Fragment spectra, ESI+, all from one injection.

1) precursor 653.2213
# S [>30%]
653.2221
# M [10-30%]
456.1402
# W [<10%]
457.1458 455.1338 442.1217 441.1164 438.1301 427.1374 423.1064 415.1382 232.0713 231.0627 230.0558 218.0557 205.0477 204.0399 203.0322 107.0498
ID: Likely formula C32H38O13 ([M+Na]+, ion C32H38NaO13+). Class: Furanoid lignans. Estimated probability 0.99. Retention 768 s.
Structure candidates for C32H38O13 [M+Na]+, most likely first: COc1cc(C(O)C(CO)Oc2c(OC)cc(C3OCC(C(=O)c4cc(OC)c(O)c(OC)c4)C3CO)cc2OC)ccc1O 0.18; not listed 0.82

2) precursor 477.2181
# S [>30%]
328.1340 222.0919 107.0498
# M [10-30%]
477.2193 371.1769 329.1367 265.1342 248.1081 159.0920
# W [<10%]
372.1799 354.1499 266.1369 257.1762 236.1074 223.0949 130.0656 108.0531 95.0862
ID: Likely formula C31H28N2O3 ([M+H]+, ion C31H29N2O3+). Estimated probability 0.91. Retention 765 s.

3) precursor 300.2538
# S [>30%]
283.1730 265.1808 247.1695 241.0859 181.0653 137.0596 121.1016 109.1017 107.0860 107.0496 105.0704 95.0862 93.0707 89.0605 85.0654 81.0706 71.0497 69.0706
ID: Ion formula C17H34NO3+; adduct and structure open. Estimated probability 0.93. Retention 766 s.

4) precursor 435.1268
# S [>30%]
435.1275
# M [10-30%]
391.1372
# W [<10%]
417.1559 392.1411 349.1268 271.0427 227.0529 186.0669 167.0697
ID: Likely formula C19H24O10 ([M+Na]+, ion C19H24NaO10+). Estimated probability 0.96. Retention 767 s.
Structure candidates for C19H24O10 [M+Na]+, most likely first: C=CCc1ccc(OC2OC(COC(=O)CC(=O)O)C(O)C(O)C2O)c(OC)c1 0.45; not listed 0.55

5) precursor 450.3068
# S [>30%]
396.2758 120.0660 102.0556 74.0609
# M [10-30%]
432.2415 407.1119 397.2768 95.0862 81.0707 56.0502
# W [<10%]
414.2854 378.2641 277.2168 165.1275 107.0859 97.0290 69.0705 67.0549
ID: Likely formula C22H43NO8 ([M+H]+, ion C22H44NO8+). Estimated probability 0.77. Retention 765 s.
Structure candidates for C22H43NO8 [M+H]+, most likely first: CCCCCC(O)C(O)CC(O)C(O)CCCCCCCC(=O)NC(C(=O)O)C(C)O (in silico) 0.12; not listed 0.88

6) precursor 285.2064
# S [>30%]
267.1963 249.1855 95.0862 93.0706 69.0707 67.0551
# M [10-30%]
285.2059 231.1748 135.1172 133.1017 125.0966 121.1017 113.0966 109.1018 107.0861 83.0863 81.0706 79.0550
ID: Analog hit: FA 18:2;O3 | [M+H-H2O]+ | delta -26.0157 | -C2H2. That gives C16H29O4+. The scaffold is a hypothesis. Retention 765 s.

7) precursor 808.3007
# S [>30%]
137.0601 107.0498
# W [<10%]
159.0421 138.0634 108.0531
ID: Unassigned. Retention 765 s.

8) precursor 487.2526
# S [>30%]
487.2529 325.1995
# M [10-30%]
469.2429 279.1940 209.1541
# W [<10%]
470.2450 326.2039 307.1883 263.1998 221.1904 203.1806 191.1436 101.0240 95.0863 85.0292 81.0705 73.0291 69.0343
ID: Likely formula C22H40O10 ([M+Na]+, ion C22H40NaO10+). Estimated probability 0.94. Retention 765 s.

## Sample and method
Organism or sample type: Cyrtopodium glutiniferum
Mass spectrometer: Q Exactive Plus
Preparation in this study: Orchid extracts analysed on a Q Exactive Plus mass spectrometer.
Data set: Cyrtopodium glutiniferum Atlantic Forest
